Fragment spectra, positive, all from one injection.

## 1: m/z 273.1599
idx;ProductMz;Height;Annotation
1;121.837;48;
2;157.101;65;C12H13+ loss of C4H8N2O2
3;171.080;86;
4;185.096;63;C13H13O+ loss of C3H8N2O
5;225.102;73;C14H13N2O+ loss of C2H8O
6;226.111;488;C14H14N2O+•
7;227.118;77;
8;240.126;745;
9;255.150;1000;C16H19N2O+ loss of H2O
10;273.161;960;C16H21N2O2+ precursor
Interpretation: C16H21N2O2+; most likely C16H20N2O2 as [M+H]+. No structure assigned. It comes off at 124 s.

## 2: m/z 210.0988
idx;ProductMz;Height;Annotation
1;57.045;18;C2H5N2+ loss of C6H7N3O2
2;107.085;17;
3;122.060;15;
4;123.103;13;
5;126.066;60;C5H8N3O+ loss of C3H4N2O
6;136.075;15;
7;148.976;17;
8;150.092;21;
9;154.061;41;C6H8N3O2+ loss of C2H4N2
10;162.922;14;
11;164.071;19;
12;164.106;23;
13;164.144;22;
14;186.907;16;
15;192.065;27;C8H8N4O2+•
16;192.102;57;
17;192.139;21;
18;193.097;14;
19;195.075;237;C7H9N5O2+•
20;210.098;1000;C8H12N5O2+ precursor
Interpretation: C8H12N5O2+; most likely C8H11N5O2 as [M+H]+. No structure assigned. Class: Imidazopyrimidines. It comes off at 64 s.
Candidates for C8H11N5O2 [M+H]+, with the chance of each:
  8-hydroxy-6-imino-1,3,9-trimethylpurin-2-one, Cn1c(=N)c2nc(O)n(C)c2n(C)c1=O (0.08)
  2-amino-6-methoxy-7,9-dimethylpurin-8-one, COc1nc(N)nc2c1n(C)c(=O)n2C (0.06)
  8-Aminocaffeine, Cn1c(=O)c2c(nc(N)n2C)n(C)c1=O (0.04)
  Cn1c(=O)c2c(nc(O)n2C)n(C)c1=N (in silico) (0.03)
  other (0.79)

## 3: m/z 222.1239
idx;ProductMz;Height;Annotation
1;148.076;26;C9H10NO+ loss of C2H6N2O
2;149.085;110;C9H11NO+•
3;162.054;25;
4;162.091;37;C10H12NO+ loss of CH4N2O
5;165.078;73;C9H11NO2+•
6;176.070;32;C10H10NO2+ loss of CH6N2
7;176.107;66;
8;178.086;76;C10H12NO2+ loss of CH4N2
9;180.102;617;C10H14NO2+ loss of CH2N2
10;190.086;85;
11;194.081;36;
12;204.066;71;
13;204.102;144;
14;204.121;33;
15;205.097;53;C11H13N2O2+ loss of NH3
16;206.093;104;C10H12N3O2+ loss of CH4
17;207.099;48;
18;222.123;1000;C11H16N3O2+ precursor
Interpretation: C11H16N3O2+; most likely C11H15N3O2 as [M+H]+. No structure assigned. It comes off at 123 s.
Candidates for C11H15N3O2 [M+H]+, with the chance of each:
  7,8-dimethoxy-4,5-dihydro-1H-1,3-benzodiazepin-2-amine, COc1cc2c(cc1OC)NC(N)=NCC2 (0.43)
  5-(3,4-dimethoxyphenyl)-4,5-dihydro-1H-imidazol-2-amine, COc1ccc(C2CN=C(N)N2)cc1OC (0.12)
  6,7-dimethoxy-N-methyl-3,4-dihydro-1H-quinazolin-2-imine, CN=C1NCc2cc(OC)c(OC)cc2N1 (0.03)
  other (0.42)

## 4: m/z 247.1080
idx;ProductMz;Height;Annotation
1;131.086;42;C10H11+ loss of C3H4N2O3
2;173.097;31;C12H13O+ loss of CH2N2O2
3;174.079;85;C10H10N2O+•
4;201.105;107;
5;202.086;29;C12H12NO2+ loss of CH3NO
6;229.098;676;C13H13N2O2+ loss of H2O
7;247.108;1000;C13H15N2O3+ precursor
Interpretation: C13H15N2O3+; most likely C13H14N2O3 as [M+H]+. No structure assigned. It comes off at 89 s.

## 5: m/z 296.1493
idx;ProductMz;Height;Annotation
1;57.071;83;C4H9+
2;74.024;114;C2H4NO2+
3;74.097;1000;C4H12N+
4;105.070;112;C8H9+ loss of C7H13NO5
5;124.076;88;C7H10NO+ loss of C8H12O4
6;147.081;77;C10H11O+ loss of C5H11NO4
7;149.096;183;C10H13O+ loss of C5H9NO4
8;160.076;118;C10H10NO+ loss of C5H12O4
9;161.096;64;C11H13O+ loss of C4H9NO4
10;165.091;209;C10H13O2+ loss of C5H9NO3
11;190.086;86;C11H12NO2+ loss of C4H10O3
12;192.102;130;C11H14NO2+ loss of C4H8O3
13;204.104;81;
14;208.134;115;C12H18NO2+ loss of C3H4O3
15;218.081;77;
16;222.113;75;C12H16NO3+ loss of C3H6O2
17;232.098;151;C13H14NO3+ loss of C2H8O2
18;236.165;103;
19;238.107;74;
20;250.109;157;
21;250.145;262;C14H20NO3+ loss of CH2O2
22;251.146;161;
23;260.092;71;
24;278.070;72;
25;278.103;158;
26;278.141;109;C15H20NO4+ loss of H2O
27;278.175;81;
28;296.150;629;C15H22NO5+ precursor
Interpretation: C15H22NO5+; most likely C15H21NO5 as [M+H]+. No structure assigned. It comes off at 146 s.

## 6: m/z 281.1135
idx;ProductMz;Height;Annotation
1;93.071;102;C7H9+ loss of C6H8N2O5
2;119.086;102;C9H11+ loss of C4H6N2O5
3;133.102;95;C10H13+ loss of C3H4N2O5
4;137.096;96;C9H13O+ loss of C4H4N2O4
5;147.081;120;C10H11O+ loss of C3H6N2O4
6;161.060;94;C10H9O2+ loss of C3H8N2O3
7;163.075;104;
8;175.075;122;
9;190.087;123;C11H12NO2+ loss of C2H5NO3
10;192.102;168;C11H14NO2+ loss of C2H3NO3
11;194.081;99;C10H12NO3+ loss of C3H5NO2
12;205.098;101;C11H13N2O2+ loss of C2H4O3
13;207.078;102;C10H11N2O3+ loss of C3H6O2
14;208.096;100;
15;219.113;97;C12H15N2O2+ loss of CH2O3
16;221.092;139;C11H13N2O3+ loss of C2H4O2
17;221.193;143;
18;235.074;92;
19;235.108;248;C12H15N2O3+ loss of CH2O2
20;236.092;110;C12H14NO4+ loss of CH3NO
21;237.123;120;C12H17N2O3+ loss of CO2
22;245.129;198;
23;246.074;93;
24;249.087;125;C12H13N2O4+ loss of CH4O
25;263.103;354;C13H15N2O4+ loss of H2O
26;263.139;302;
27;264.087;169;C13H14NO5+ loss of NH3
28;281.114;1000;C13H17N2O5+ precursor
Interpretation: The ion is C13H17N2O5+. It comes off at 90 s.

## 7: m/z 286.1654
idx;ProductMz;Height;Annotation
1;74.097;116;C4H12N+
2;86.060;68;C4H8NO+
3;98.061;49;C5H8NO+ loss of C9H16O4
4;128.071;98;C6H10NO2+ loss of C8H14O3
5;197.110;53;
6;226.107;84;
7;226.144;1000;C12H20NO3+ loss of C2H4O2
8;240.733;58;
9;242.132;76;
10;269.978;79;
11;286.165;697;C14H24NO5+ precursor
Interpretation: The ion is C14H24NO5+. It comes off at 54 s.

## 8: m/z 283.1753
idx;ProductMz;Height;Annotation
1;89.060;1000;C4H9O2+ loss of C8H18O5
2;133.086;231;C6H13O3+ loss of C6H14O4
3;268.978;55;
Interpretation: The ion is C12H27O7+. Class: Organooxygen compounds. It comes off at 129 s.

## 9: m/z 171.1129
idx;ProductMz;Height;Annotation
1;55.055;11;C4H7+ loss of C4H8N2O2
2;58.066;18;C3H8N+ loss of C5H7NO2
3;59.050;13;C3H7O+ loss of C5H8N2O
4;67.055;6;C5H7+ loss of C3H8N2O2
5;70.066;16;C4H8N+ loss of C4H7NO2
6;72.045;120;C3H6NO+ loss of C5H9NO
7;81.071;24;C6H9+ loss of C2H6N2O2
8;83.086;33;C6H11+ loss of C2H4N2O2
9;85.076;12;C4H9N2+ loss of C4H6O2
10;89.071;130;C3H9N2O+ loss of C5H6O
11;94.065;11;C6H8N+ loss of C2H7NO2
12;97.065;6;C6H9O+ loss of C2H6N2O
13;108.081;49;C7H10N+ loss of CH5NO2
14;109.089;23;
15;111.044;10;C6H7O2+ loss of C2H8N2
16;113.071;13;C5H9N2O+ loss of C3H6O
17;125.060;7;C7H9O2+ loss of CH6N2
18;126.092;93;C7H12NO+ loss of CH3NO
19;127.099;12;
20;139.099;5;
21;143.086;7;
22;148.977;6;
23;154.110;21;
24;156.089;29;
25;171.113;1000;C8H15N2O2+ precursor
Interpretation: The ion is C8H15N2O2+. It comes off at 134 s.

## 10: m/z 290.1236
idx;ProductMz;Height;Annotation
1;84.045;107;C4H6NO+
2;96.045;93;C5H6NO+ loss of C7H14O6
3;98.061;70;C5H8NO+ loss of C7H12O6
4;109.029;58;C6H5O2+ loss of C6H15NO5
5;126.055;251;C6H8NO2+ loss of C6H12O5
6;138.055;1000;C7H8NO2+ loss of C5H12O5
7;144.066;237;C6H10NO3+ loss of C6H10O4
8;168.066;120;C8H10NO3+ loss of C4H10O4
9;186.077;58;C8H12NO4+ loss of C4H8O3
Interpretation: The ion is C12H20NO7+. Class: Organooxygen compounds. It comes off at 117 s.

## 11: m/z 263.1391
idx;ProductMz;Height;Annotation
1;84.006;24;
2;107.049;27;C7H7O+ loss of C7H12N2O2
3;117.071;28;C9H9+ loss of C5H10N2O3
4;119.086;41;C9H11+ loss of C5H8N2O3
5;131.085;56;C10H11+ loss of C4H8N2O3
6;133.101;35;C10H13+ loss of C4H6N2O3
7;143.085;50;C11H11+ loss of C3H8N2O3
8;145.101;44;C11H13+ loss of C3H6N2O3
9;147.081;46;C10H11O+ loss of C4H8N2O2
10;157.102;31;C12H13+ loss of C2H6N2O3
11;161.097;52;C11H13O+ loss of C3H6N2O2
12;171.081;65;C12H11O+ loss of C2H8N2O2
13;173.095;52;
14;174.092;52;C11H12NO+ loss of C3H7NO2
15;175.075;49;
16;175.111;38;
17;189.054;29;
18;189.091;88;C12H13O2+ loss of C2H6N2O
19;206.064;28;
20;217.086;89;C13H13O3+ loss of CH6N2
21;217.134;77;C13H17N2O+ loss of CH2O2
22;218.080;34;
23;219.149;25;C13H19N2O+ loss of CO2
24;229.122;28;
25;231.114;47;C13H15N2O2+ loss of CH4O
26;245.096;57;
27;245.128;365;C14H17N2O2+ loss of H2O
28;263.139;1000;C14H19N2O3+ precursor
Interpretation: The ion is C14H19N2O3+. It comes off at 125 s.

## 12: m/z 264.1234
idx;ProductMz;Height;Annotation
1;74.097;13;C4H12N+ loss of C10H6O4
2;106.959;13;
3;160.113;53;C11H14N+ loss of C3H4O4
4;174.092;17;C11H12NO+ loss of C3H6O3
5;174.127;19;
6;190.086;21;
7;200.108;15;C13H14NO+ loss of CH2O2 + H2O
8;202.087;13;C12H12NO2+ loss of C2H6O2
9;204.102;16;C12H14NO2+ loss of C2H4O2
10;218.119;51;C13H16NO2+ loss of CH2O2
11;219.114;18;
12;219.873;42;
13;220.133;29;C13H18NO2+ loss of CO2
14;228.102;18;C14H14NO2+ loss of 2 H2O
15;236.129;13;C13H18NO3+ loss of CO
16;246.113;103;C14H16NO3+ loss of H2O
17;246.151;25;
18;261.007;16;
19;264.124;1000;C14H18NO4+ precursor
Interpretation: The ion is C14H18NO4+. It comes off at 75 s.

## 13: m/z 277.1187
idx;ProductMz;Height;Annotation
1;74.098;21;C4H12N+
2;131.085;40;
3;143.086;26;C11H11+ loss of C3H6N2O4
4;159.081;30;C11H11O+ loss of C3H6N2O3
5;175.112;32;C12H15O+ loss of C2H2N2O3
6;176.069;26;
7;188.108;28;C12H14NO+ loss of C2H3NO3
8;203.117;27;
9;213.104;129;C13H13N2O+ loss of CH2O2 + H2O
10;215.119;40;C13H15N2O+ loss of CH2O3
11;217.098;32;C12H13N2O2+ loss of C2H4O2
12;220.087;66;
13;231.114;258;C13H15N2O2+ loss of CH2O2
14;232.134;33;
15;233.129;61;C13H17N2O2+ loss of CO2
16;249.124;31;C13H17N2O3+ loss of CO
17;259.076;30;
18;259.109;247;C14H15N2O3+ loss of H2O
19;259.143;53;
20;260.061;25;
21;260.096;27;
22;260.129;55;
23;262.294;25;
24;277.119;1000;C14H17N2O4+ precursor
Interpretation: The ion is C14H17N2O4+. It comes off at 86 s.

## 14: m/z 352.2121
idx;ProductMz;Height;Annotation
1;74.097;123;C4H12N+
2;96.045;19;C5H6NO+
3;126.055;21;C6H8NO2+
4;133.102;18;C10H13+
5;136.112;24;C9H14N+
6;138.128;19;C9H16N+
7;148.075;20;C9H10NO+
8;151.135;38;
9;157.103;24;
10;228.103;25;
11;234.112;21;
12;260.093;24;
13;306.098;45;
14;306.136;26;
15;316.085;22;
16;334.094;51;
17;334.134;41;
18;334.203;31;C19H28NO4+ loss of H2O
19;335.123;25;
20;352.214;1000;C19H30NO5+ precursor
Interpretation: The ion is C19H30NO5+. It comes off at 111 s.
Candidates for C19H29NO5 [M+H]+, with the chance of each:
  dipivefrin, CNCC(O)c1ccc(OC(=O)C(C)(C)C)c(OC(=O)C(C)(C)C)c1 (0.08)
  CNCC(O)c1ccc(CC(C)(C)C(=O)O)c(CC(C)(C)C(=O)O)c1 (0.03)
  other (0.89)

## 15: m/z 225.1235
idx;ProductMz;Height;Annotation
1;93.070;66;C7H9+ loss of C4H8N2O3
2;124.076;64;C7H10NO+ loss of C4H7NO2
3;133.065;52;C9H9O+ loss of C2H8N2O2
4;137.059;48;C8H9O2+ loss of C3H8N2O
5;137.071;58;C7H9N2O+ loss of C4H8O2
6;162.090;42;
7;166.087;47;C9H12NO2+ loss of C2H5NO
8;179.068;51;
9;179.083;62;
10;180.102;95;C10H14NO2+ loss of CH3NO
11;181.098;61;C9H13N2O2+ loss of C2H4O
12;189.103;44;C11H13N2O+ loss of 2 H2O
13;190.086;50;C11H12NO2+ loss of H2O + NH3
14;193.097;68;
15;207.078;78;
16;207.114;227;C11H15N2O2+ loss of H2O
17;207.148;43;
18;225.124;1000;C11H17N2O3+ precursor
Interpretation: C11H17N2O3+; most likely C11H16N2O3 as [M+H]+. No structure assigned. Class: Phenols. It comes off at 83 s.
Candidates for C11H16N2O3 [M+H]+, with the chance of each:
  Butalbital, C=CCC1(CC(C)C)C(=O)NC(=O)NC1=O (0.34)
  other (0.66)

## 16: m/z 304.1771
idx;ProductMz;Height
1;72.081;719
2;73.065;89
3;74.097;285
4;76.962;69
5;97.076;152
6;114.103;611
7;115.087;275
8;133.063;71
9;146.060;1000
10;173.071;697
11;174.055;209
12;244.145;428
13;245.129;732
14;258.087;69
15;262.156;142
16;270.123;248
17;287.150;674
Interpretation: No annotation. It comes off at 114 s.

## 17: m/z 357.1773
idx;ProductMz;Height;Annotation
1;69.070;42;C5H9+
2;74.097;42;C4H12N+
3;86.097;89;C5H12N+
4;95.061;279;C5H7N2+
5;112.087;1000;C5H10N3+
6;122.071;43;C6H8N3+
7;150.040;66;C4H8NO5+
8;218.102;98;C9H16NO5+ loss of C6H9N3O
9;225.171;87;C11H21N4O+ loss of C4H4O5
10;357.175;237;C15H25N4O6+ precursor
Interpretation: C15H25N4O6+; most likely C15H24N4O6 as [M+H]+. No structure assigned. Class: Carboxylic acids and derivatives. It comes off at 57 s.
Candidates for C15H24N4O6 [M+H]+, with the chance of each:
  CCC(C)C(NC(=O)C(O)C(O)C(=O)O)C(=O)NCCc1cnc[nH]1 (in silico) (0.15)
  other (0.85)

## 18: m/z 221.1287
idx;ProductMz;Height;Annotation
1;73.048;103;
2;91.032;20;
3;91.058;161;
4;93.070;38;C7H9+ loss of C5H8N2O2
5;105.070;28;C8H9+ loss of C4H8N2O2
6;119.086;22;C9H11+ loss of C3H6N2O2
7;121.065;36;C8H9O+ loss of C4H8N2O
8;131.085;29;C10H11+ loss of C2H6N2O2
9;138.053;19;
10;147.045;20;C9H7O2+ loss of C3H10N2
11;147.080;54;
12;151.076;24;C9H11O2+ loss of C3H6N2
13;161.061;41;C10H9O2+ loss of C2H8N2
14;161.095;21;
15;163.088;31;C9H11N2O+ loss of C3H6O
16;175.075;67;
17;175.123;68;C11H15N2+ loss of CH2O2
18;193.134;166;C11H17N2O+ loss of CO
19;193.152;25;
20;203.119;183;C12H15N2O+ loss of H2O
21;221.129;1000;C12H17N2O2+ precursor
Interpretation: The ion is C12H17N2O2+. It comes off at 102 s.

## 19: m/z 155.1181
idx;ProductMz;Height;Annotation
1;58.066;851;C3H8N+ loss of C5H7NO
2;70.066;120;C4H8N+ loss of C4H7NO
3;116.966;51;
4;127.123;227;C7H15N2+ loss of CO
5;137.071;221;
6;141.001;36;
7;155.118;1000;C8H15N2O+ precursor
Interpretation: The ion is C8H15N2O+. It comes off at 49 s.

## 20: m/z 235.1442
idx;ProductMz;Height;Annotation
1;57.071;45;C4H9+ loss of C9H10N2O2
2;105.070;43;C8H9+ loss of C5H10N2O2
3;119.086;48;C9H11+ loss of C4H8N2O2
4;145.102;46;C11H13+ loss of C2H6N2O2
5;146.083;42;
6;161.060;43;C10H9O2+ loss of C3H10N2
7;161.096;54;C11H13O+ loss of C2H6N2O
8;175.075;45;C11H11O2+ loss of C2H8N2
9;175.123;81;C11H15N2+ loss of C2H4O2
10;179.106;48;C11H15O2+ loss of C2H4N2
11;188.094;56;
12;189.091;65;C12H13O2+ loss of CH6N2
13;203.118;1000;C12H15N2O+ loss of CH4O
14;235.144;435;C13H19N2O2+ precursor
Interpretation: The ion is C13H19N2O2+. It comes off at 137 s.

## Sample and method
Source given for the study: environmental samples
Instrument: Q Exactive HF
Preparation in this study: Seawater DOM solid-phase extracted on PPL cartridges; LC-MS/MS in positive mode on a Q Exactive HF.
Sample metadata: method: LC-MS/MS positive mode, Q Exactive HF; extract: PPL solid-phase extraction; material: seawater dissolved organic matter; setting: ocean cast 12
Dataset: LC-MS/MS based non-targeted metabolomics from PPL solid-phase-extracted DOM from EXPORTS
